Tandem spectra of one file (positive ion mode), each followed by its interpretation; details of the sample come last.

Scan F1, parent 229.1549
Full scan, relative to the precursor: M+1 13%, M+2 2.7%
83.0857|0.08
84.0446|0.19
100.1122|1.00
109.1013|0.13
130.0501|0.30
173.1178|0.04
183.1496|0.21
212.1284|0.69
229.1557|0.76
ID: Ion C11H21N2O3+, likely [M+H]+ of C11H20N2O3; structure open. Class: Carboxylic acids and derivatives. Retention 28 s. Energy setting: 30.
Peak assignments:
- 229.1557: C11H21N2O3+ precursor
- 212.1284: C11H18NO3+
- 183.1496: C10H19N2O+
- 130.0501: C5H8NO3+
- 109.1013: C8H13+
- 100.1122: C6H14N+
- 84.0446: C4H6NO+
- 83.0857: C6H11+
Possible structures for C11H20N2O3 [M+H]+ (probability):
- 0.49 2-amino-5-(cyclohexylamino)-5-oxopentanoic acid, NC(CCC(=O)NC1CCCCC1)C(=O)O
- 0.51 not listed

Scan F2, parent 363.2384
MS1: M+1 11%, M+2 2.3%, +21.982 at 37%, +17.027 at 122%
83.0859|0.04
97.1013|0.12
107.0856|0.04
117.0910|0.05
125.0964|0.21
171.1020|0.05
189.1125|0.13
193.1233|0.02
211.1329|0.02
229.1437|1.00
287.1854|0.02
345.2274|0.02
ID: Best formula C18H34O7 as [M+H]+; not identified further. Retention 33 s. Energy setting: 30.
Peak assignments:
- 229.1437: C12H21O4+
- 189.1125: C9H17O4+
- 171.1020: C9H15O3+
- 125.0964: C8H13O+
- 117.0910: C6H13O2+
- 97.1013: C7H13+

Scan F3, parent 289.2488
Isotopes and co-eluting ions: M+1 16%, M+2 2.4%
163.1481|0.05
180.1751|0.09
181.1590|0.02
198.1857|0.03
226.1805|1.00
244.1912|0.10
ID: Ion formula probably C15H33N2O3+. Retention 30 s. Energy setting: 30.
Peak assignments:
- 244.1912: C13H26NO3+
- 226.1805: C13H24NO2+
- 180.1751: C12H22N+
- 163.1481: C12H19+

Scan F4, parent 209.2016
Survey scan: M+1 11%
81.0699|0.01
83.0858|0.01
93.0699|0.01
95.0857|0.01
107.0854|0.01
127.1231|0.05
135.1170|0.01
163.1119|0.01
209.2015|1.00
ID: The ion is C13H25N2+. Retention 30 s. Energy setting: 30.
Peak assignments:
- 209.2015: C13H25N2+ precursor
- 135.1170: C10H15+
- 127.1231: C7H15N2+
- 107.0854: C8H11+
- 95.0857: C7H11+
- 93.0699: C7H9+
- 83.0858: C6H11+
- 81.0699: C6H9+

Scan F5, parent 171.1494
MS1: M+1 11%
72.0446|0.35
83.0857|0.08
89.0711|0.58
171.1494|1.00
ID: Ion C9H19N2O+, likely [M+H]+ of C9H18N2O; structure open. Retention 31 s. Energy setting: 30.
Peak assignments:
- 171.1494: C9H19N2O+ precursor
- 89.0711: C3H9N2O+
- 83.0857: C6H11+
- 72.0446: C3H6NO+
Possible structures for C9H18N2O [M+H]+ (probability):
- 0.28 3-Cyclohexyl-1,1-dimethylurea, CN(C)C(=O)NC1CCCCC1
- 0.72 not listed

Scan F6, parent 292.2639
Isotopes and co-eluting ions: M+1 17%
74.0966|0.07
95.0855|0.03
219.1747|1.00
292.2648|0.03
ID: The ion is C19H34NO+. Class: Benzene and substituted derivatives. Retention 34 s. Energy setting: 30.
Peak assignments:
- 292.2648: C19H34NO+ precursor
- 219.1747: C15H23O+
- 74.0966: C4H12N+

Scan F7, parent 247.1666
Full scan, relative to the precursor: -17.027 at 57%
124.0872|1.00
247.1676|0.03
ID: The ion is C12H19N6+. Retention 9 s. Energy setting: 30.
Peak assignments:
- 247.1676: C12H19N6+ precursor
- 124.0872: C6H10N3+

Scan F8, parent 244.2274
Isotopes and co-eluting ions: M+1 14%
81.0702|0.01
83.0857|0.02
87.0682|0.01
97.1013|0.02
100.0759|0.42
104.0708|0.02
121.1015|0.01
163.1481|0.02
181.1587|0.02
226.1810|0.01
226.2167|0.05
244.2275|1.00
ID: Ion C14H30NO2+, likely [M+H]+ of C14H29NO2; structure open. Retention 35 s. Energy setting: 30.
Peak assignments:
- 244.2275: C14H30NO2+ precursor
- 226.2167: C14H28NO+
- 181.1587: C12H21O+
- 163.1481: C12H19+
- 104.0708: C4H10NO2+
- 100.0759: C5H10NO+
- 83.0857: C6H11+

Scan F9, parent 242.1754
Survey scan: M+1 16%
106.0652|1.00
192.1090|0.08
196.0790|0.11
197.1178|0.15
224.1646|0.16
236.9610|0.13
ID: Ion formula probably C13H24NO3+. Retention 30 s. Energy setting: 30.
Peak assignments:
- 224.1646: C13H22NO2+
- 197.1178: C11H17O3+
- 106.0652: C7H8N+

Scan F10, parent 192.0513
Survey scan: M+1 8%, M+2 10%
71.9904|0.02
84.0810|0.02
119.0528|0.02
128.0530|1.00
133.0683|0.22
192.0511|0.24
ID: The ion is C7H14NOS2+. Class: Sulfoxides. Retention 28 s. Energy setting: 30.
Peak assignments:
- 192.0511: C7H14NOS2+ precursor
- 133.0683: C6H13OS+
- 128.0530: C6H10NS+

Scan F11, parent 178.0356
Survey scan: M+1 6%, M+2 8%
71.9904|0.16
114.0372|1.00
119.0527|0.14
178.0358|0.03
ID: The ion is C6H12NOS2+. Class: Sulfoxides. Possibly formed in the source. Retention 27 s. Energy setting: 30.
Peak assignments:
- 178.0358: C6H12NOS2+ precursor
- 119.0527: C5H11OS+
- 114.0372: C5H8NS+
- 71.9904: C2H2NS+

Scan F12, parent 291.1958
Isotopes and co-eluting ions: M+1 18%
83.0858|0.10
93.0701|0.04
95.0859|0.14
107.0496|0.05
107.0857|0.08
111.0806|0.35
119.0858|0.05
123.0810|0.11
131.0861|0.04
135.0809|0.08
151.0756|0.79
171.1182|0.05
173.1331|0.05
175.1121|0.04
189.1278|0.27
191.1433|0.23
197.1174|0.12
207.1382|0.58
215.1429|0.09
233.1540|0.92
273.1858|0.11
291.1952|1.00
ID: The ion is C18H27O3+. Retention 36 s. Energy setting: 30.
Peak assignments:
- 291.1952: C18H27O3+ precursor
- 273.1858: C18H25O2+
- 233.1540: C15H21O2+
- 215.1429: C15H19O+
- 207.1382: C13H19O2+
- 197.1174: C11H17O3+
- 191.1433: C13H19O+
- 189.1278: C13H17O+
- 175.1121: C12H15O+
- 173.1331: C13H17+
- 151.0756: C9H11O2+
- 135.0809: C9H11O+
- 131.0861: C10H11+
- 123.0810: C8H11O+
- 119.0858: C9H11+
- 111.0806: C7H11O+
- 107.0857: C8H11+
- 107.0496: C7H7O+
- 95.0859: C7H11+
- 93.0701: C7H9+
- 83.0858: C6H11+

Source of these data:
Species: Arabidopsis thaliana
Instrument: Thermo Q Exactive HF hybrid Orbitrap
Sample: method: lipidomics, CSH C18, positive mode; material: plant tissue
Study: Arabidopsis Nit1 knockout metabolomics
